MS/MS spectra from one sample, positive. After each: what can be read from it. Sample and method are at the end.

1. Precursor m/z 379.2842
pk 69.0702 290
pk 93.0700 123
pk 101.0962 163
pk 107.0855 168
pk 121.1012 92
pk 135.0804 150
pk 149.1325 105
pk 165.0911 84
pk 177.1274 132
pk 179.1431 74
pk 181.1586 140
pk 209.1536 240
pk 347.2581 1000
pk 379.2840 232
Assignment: Ion formula C23H39O4+; adduct and structure open. It comes off at 392 s.
Annotated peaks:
- 69.0702 C5H9+
- 93.0700 C7H9+
- 101.0962 C6H13O+
- 107.0855 C8H11+
- 121.1012 C9H13+
- 135.0804 C9H11O+
- 149.1325 C11H17+
- 165.0911 C10H13O2+
- 177.1274 C12H17O+
- 179.1431 C12H19O+
- 181.1586 C12H21O+
- 209.1536 C13H21O2+
- 347.2581 C22H35O3+
- 379.2840 C23H39O4+ (precursor)

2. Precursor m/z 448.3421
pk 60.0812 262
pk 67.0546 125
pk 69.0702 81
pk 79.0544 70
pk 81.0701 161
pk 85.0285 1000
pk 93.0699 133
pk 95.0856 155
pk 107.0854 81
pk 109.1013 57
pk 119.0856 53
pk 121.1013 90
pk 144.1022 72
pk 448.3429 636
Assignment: [M+H]+ of CAR 20:4, C27H45NO4; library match, given at the level the spectrum supports. It comes off at 393 s.
Annotated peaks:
- 60.0812 C3H10N+
- 67.0546 C5H7+
- 69.0702 C5H9+
- 79.0544 C6H7+
- 81.0701 C6H9+
- 85.0285 C4H5O2+
- 93.0699 C7H9+
- 95.0856 C7H11+
- 107.0854 C8H11+
- 109.1013 C8H13+
- 119.0856 C9H11+
- 121.1013 C9H13+
- 144.1022 C7H14NO2+
- 448.3429 C27H46NO4+ (precursor)

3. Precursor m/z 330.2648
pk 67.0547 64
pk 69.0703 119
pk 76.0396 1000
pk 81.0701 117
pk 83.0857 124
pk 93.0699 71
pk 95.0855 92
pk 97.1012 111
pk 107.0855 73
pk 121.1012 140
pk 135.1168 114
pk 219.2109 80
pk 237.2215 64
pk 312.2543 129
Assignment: Neutral formula C18H35NO4 ([M+H]+); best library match 3-hydroxyhexadecanoyl glycine, SMILES OC(CCCCCCCCCCCCC)CC(=O)NCC(=O)O. Branching and double-bond position are not determined by this spectrum. It comes off at 393 s.
Annotated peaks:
- 67.0547 C5H7+
- 69.0703 C5H9+
- 76.0396 C2H6NO2+
- 81.0701 C6H9+
- 83.0857 C6H11+
- 93.0699 C7H9+
- 95.0855 C7H11+
- 97.1012 C7H13+
- 107.0855 C8H11+
- 121.1012 C9H13+
- 135.1168 C10H15+
- 219.2109 C16H27+
- 237.2215 C16H29O+
- 312.2543 C18H34NO3+

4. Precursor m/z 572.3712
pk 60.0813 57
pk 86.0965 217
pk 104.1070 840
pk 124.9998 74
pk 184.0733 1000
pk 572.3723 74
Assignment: [M+H]+ of LPC 22:4, C30H54NO7P (rule-based lipid annotation). It comes off at 394 s.
Annotated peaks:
- 60.0813 C3H10N+
- 86.0965 C5H12N+
- 104.1070 C5H14NO+
- 124.9998 C2H6O4P+
- 184.0733 C5H15NO4P+
- 572.3723 C30H55NO7P+ (precursor)

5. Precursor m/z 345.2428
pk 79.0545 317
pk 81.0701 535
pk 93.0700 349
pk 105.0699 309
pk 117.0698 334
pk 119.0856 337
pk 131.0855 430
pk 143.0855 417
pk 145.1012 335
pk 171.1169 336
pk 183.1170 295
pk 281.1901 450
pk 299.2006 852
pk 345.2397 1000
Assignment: Unknown. It comes off at 394 s.

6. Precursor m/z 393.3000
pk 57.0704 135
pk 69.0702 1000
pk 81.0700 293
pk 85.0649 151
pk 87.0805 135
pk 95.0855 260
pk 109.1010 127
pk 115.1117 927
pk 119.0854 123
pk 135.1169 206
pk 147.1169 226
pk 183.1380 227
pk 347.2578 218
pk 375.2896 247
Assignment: Ion formula C24H41O4+; adduct and structure open. It comes off at 395 s.
Annotated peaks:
- 57.0704 C4H9+
- 69.0702 C5H9+
- 81.0700 C6H9+
- 85.0649 C5H9O+
- 87.0805 C5H11O+
- 95.0855 C7H11+
- 109.1010 C8H13+
- 115.1117 C7H15O+
- 119.0854 C9H11+
- 135.1169 C10H15+
- 147.1169 C11H15+
- 183.1380 C11H19O2+
- 347.2578 C22H35O3+
- 375.2896 C24H39O3+

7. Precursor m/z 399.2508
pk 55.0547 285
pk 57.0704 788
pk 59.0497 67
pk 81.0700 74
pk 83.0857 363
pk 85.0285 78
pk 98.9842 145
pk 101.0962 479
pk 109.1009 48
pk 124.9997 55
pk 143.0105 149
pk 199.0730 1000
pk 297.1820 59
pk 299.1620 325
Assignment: Best structure, with high confidence: Tri(butoxyethyl)phosphate, CCCCOCCOP(=O)(OCCOCCCC)OCCOCCCC (C18H39O7P, [M+H]+). It comes off at 395 s.
Annotated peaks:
- 55.0547 C4H7+
- 57.0704 C4H9+ from *CCCC
- 59.0497 C3H7O+
- 81.0700 C6H9+
- 83.0857 C6H11+
- 85.0285 C4H5O2+
- 98.9842 H4O4P+
- 101.0962 C6H13O+ from *CCOCCCC
- 109.1009 C8H13+
- 124.9997 C2H6O4P+
- 143.0105 C2H8O5P+
- 199.0730 C6H16O5P+
- 297.1820 C13H30O5P+
- 299.1620 C12H28O6P+ from *OP(=O)(OCCOCCCC)OCCOCCCC
Ranked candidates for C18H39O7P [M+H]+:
- Tri(butoxyethyl)phosphate, CCCCOCCOP(=O)(OCCOCCCC)OCCOCCCC, p=0.96
- other, p=0.04

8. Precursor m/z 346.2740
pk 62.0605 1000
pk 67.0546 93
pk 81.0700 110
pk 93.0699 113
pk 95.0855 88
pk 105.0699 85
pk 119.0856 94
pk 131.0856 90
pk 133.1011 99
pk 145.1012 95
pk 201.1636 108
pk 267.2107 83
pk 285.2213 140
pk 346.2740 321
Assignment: Fragments are those of a N-acylethanolamine. Mass fits NAE 20:5, C22H35NO2, as [M+H]+. It comes off at 398 s.
Annotated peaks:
- 62.0605 C2H8NO+
- 67.0546 C5H7+
- 81.0700 C6H9+
- 93.0699 C7H9+
- 95.0855 C7H11+
- 105.0699 C8H9+
- 119.0856 C9H11+
- 131.0856 C10H11+
- 133.1011 C10H13+
- 145.1012 C11H13+
- 201.1636 C15H21+
- 267.2107 C20H27+
- 285.2213 C20H29O+
- 346.2740 C22H36NO2+ (precursor)

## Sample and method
Source given for the study: environmental samples
MS platform: Q Exactive
Study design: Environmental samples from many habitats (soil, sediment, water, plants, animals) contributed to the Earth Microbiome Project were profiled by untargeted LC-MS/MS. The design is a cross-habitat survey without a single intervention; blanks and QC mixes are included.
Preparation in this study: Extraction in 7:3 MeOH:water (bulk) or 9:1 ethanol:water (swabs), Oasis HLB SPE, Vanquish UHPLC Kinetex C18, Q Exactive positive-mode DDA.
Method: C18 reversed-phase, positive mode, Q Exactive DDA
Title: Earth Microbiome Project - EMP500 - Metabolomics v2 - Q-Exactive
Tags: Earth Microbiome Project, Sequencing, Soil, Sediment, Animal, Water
